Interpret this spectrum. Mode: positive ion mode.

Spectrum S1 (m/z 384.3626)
82.0658 13 C5H8N+
95.0860 6 C7H11+
96.0813 106 C6H10N+
108.0812 138 C7H10N+
122.0967 17 C8H12N+
384.3626 999 C27H46N+ precursor
Identity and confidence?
The ion is C27H46N+. Class: Steroids and steroid derivatives. Estimated probability 1.00. RT = 622 s

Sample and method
Organism or sample type: Mus musculus
Mass spectrometer: Q Exactive
Preparation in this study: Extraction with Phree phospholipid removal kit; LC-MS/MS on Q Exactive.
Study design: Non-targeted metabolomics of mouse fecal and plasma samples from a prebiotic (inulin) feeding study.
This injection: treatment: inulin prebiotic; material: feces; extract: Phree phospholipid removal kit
Dataset: Plasma and Fecal Samples
Tags: metabolomics, plasma
